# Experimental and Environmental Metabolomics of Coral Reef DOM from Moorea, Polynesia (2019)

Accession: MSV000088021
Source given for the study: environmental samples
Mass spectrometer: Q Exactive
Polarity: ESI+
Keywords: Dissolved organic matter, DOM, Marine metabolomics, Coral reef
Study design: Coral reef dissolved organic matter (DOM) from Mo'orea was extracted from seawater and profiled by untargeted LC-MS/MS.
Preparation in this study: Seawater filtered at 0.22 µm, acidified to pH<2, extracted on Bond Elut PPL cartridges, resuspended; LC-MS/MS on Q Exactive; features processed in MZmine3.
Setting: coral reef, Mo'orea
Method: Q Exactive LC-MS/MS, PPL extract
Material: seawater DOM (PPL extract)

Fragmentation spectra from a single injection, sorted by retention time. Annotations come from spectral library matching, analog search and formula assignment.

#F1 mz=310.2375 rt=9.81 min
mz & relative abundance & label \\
81.0701 & 7 & C6H9+ \\
95.0856 & 14 & C7H11+ \\
96.0808 & 7 & C6H10N+ \\
98.0965 & 14 & C6H12N+ \\
109.1012 & 6 & C8H13+ \\
114.0915 & 13 & C6H12NO+ \\
126.0914 & 19 & C7H12NO+ \\
133.1013 & 4 & C10H13+ \\
161.1326 & 9 & C12H17+ \\
179.1431 & 28 & C12H19O+ \\
264.2323 & 8 & C17H30NO+ \\
275.2007 & 16 & C18H27O2+ \\
292.2274 & 100 & C18H30NO2+ \\
Identity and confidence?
Composition C18H32NO3+; not identified further. Estimated probability 1.00.

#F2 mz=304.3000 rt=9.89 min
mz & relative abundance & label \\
91.0543 & 31 & C7H7+ \\
212.2374 & 19 & C14H30N+ \\
304.3000 & 100 & C21H38N+ precursor \\
Which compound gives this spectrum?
Composition C21H38N+; not identified further. Likely class: Benzene and substituted derivatives. Estimated probability 1.00.

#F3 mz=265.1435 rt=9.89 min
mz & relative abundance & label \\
79.0545 & 12 & C6H7+ \\
107.0492 & 68 & C7H7O+ \\
145.1012 & 6 & C11H13+ \\
149.0598 & 7 & C9H9O2+ \\
159.0442 & 15 &  \\
159.0805 & 4 & C11H11O+ \\
159.1169 & 9 & C12H15+ \\
173.0963 & 5 & C12H13O+ \\
177.0547 & 86 & C10H9O3+ \\
177.1273 & 5 & C12H17O+ \\
187.1118 & 17 & C13H15O+ \\
205.1224 & 45 & C13H17O2+ \\
215.1068 & 15 & C14H15O2+ \\
233.1174 & 41 & C14H17O3+ \\
235.1328 & 6 & C14H19O3+ \\
265.1422 & 100 & C15H21O4+ precursor \\
What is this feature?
Composition C15H21O4+; not identified further. Estimated probability 1.00.

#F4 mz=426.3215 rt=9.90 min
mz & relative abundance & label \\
81.0702 & 9 & C6H9+ \\
83.0493 & 9 & C5H7O+ \\
93.0699 & 8 & C7H9+ \\
95.0856 & 11 & C7H11+ \\
107.0856 & 12 & C8H11+ \\
111.0442 & 7 & C6H7O2+ \\
121.1012 & 9 & C9H13+ \\
139.1119 & 12 & C9H15O+ \\
168.1384 & 19 & C10H18NO+ \\
175.0970 & 13 & C8H15O4+ \\
182.1541 & 100 & C11H20NO+ \\
186.1494 & 9 & C10H20NO2+ \\
196.1695 & 15 & C12H22NO+ \\
200.1646 & 47 & C11H22NO2+ \\
210.1854 & 30 & C13H24NO+ \\
226.1804 & 16 & C13H24NO2+ \\
228.1961 & 9 & C13H26NO2+ \\
252.9722 & 32 &  \\
368.1402 & 8 &  \\
390.3010 & 13 & C24H40NO3+ \\
408.3165 & 24 &  \\
408.3659 & 7 &  \\
What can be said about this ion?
Composition C24H44NO5+; not identified further. Estimated probability 0.91.

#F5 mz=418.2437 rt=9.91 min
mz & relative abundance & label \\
83.0493 & 6 & C5H7O+ \\
101.0598 & 21 & C5H9O2+ \\
111.0441 & 48 & C6H7O2+ \\
129.0547 & 57 & C6H9O3+ \\
147.0653 & 34 & C6H11O4+ \\
183.1017 & 27 & C10H15O3+ \\
201.1123 & 100 & C10H17O4+ \\
255.1593 & 6 & C14H23O4+ \\
329.1598 & 11 &  \\
401.2174 & 28 & C20H33O8+ \\
Identity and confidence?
C20H32O8, [M+NH4]+: (AA-BD)2 cylic or an isomer (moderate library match). C1CCCOC(=O)CCCCC(=O)OCCCCOC(=O)CCCCC(=O)O1

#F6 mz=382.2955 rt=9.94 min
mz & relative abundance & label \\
81.0701 & 6 & C6H9+ \\
91.0542 & 4 & C7H7+ \\
93.0701 & 6 & C7H9+ \\
95.0857 & 11 & C7H11+ \\
107.0857 & 8 & C8H11+ \\
109.1013 & 17 & C8H13+ \\
119.0856 & 6 & C9H11+ \\
121.1013 & 8 & C9H13+ \\
123.1169 & 6 & C9H15+ \\
133.1013 & 5 & C10H13+ \\
137.0963 & 7 & C9H13O+ \\
149.0599 & 4 & C9H9O2+ \\
154.1228 & 100 & C9H16NO+ \\
155.1069 & 16 & C9H15O2+ \\
172.1334 & 70 & C9H18NO2+ \\
261.1852 & 21 &  \\
301.2166 & 4 & C20H29O2+ \\
319.2278 & 14 & C20H31O3+ \\
347.2586 & 7 & C22H35O3+ \\
364.3006 & 37 &  \\
Best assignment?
Composition C22H40NO4+; not identified further. Estimated probability 0.98.

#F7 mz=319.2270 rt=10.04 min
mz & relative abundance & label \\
81.0716 & 5 &  \\
93.0716 & 5 &  \\
95.0872 & 9 &  \\
97.0665 & 8 &  \\
107.0872 & 12 &  \\
109.1030 & 8 &  \\
119.0874 & 5 &  \\
121.1030 & 8 &  \\
123.1186 & 4 &  \\
133.1015 & 6 & C10H13+ \\
135.1168 & 6 & C10H15+ \\
145.1012 & 5 & C11H13+ \\
147.1170 & 6 & C11H15+ \\
149.0964 & 6 & C10H13O+ \\
151.1120 & 4 & C10H15O+ \\
159.1171 & 6 & C12H15+ \\
233.1541 & 4 & C15H21O2+ \\
261.1853 & 100 & C17H25O2+ \\
273.2209 & 5 & C19H29O+ \\
283.2057 & 6 & C20H27O+ \\
301.2150 & 17 &  \\
319.2251 & 29 & C20H31O3+ precursor \\
Which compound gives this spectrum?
Composition C20H31O3+; not identified further. Estimated probability 1.00.

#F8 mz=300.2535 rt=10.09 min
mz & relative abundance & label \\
81.0701 & 10 & C6H9+ \\
93.0700 & 6 & C7H9+ \\
95.0856 & 7 & C7H11+ \\
97.0649 & 6 & C6H9O+ \\
97.1013 & 10 & C7H13+ \\
100.0757 & 4 & C5H10NO+ \\
109.1013 & 52 & C8H13+ \\
111.1169 & 11 & C8H15+ \\
119.0856 & 4 & C9H11+ \\
121.1013 & 15 & C9H13+ \\
127.1118 & 87 & C8H15O+ \\
137.0962 & 5 & C9H13O+ \\
139.1118 & 48 & C9H15O+ \\
155.1068 & 27 & C9H15O2+ \\
156.1385 & 100 & C9H18NO+ \\
172.1333 & 41 & C9H18NO2+ \\
173.1174 & 39 & C9H17O3+ \\
174.1490 & 12 & C9H20NO2+ \\
283.2271 & 22 & C17H31O3+ \\
300.2513 & 14 & C17H34NO3+ precursor \\
Best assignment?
Composition C17H34NO3+; not identified further. Estimated probability 0.99.
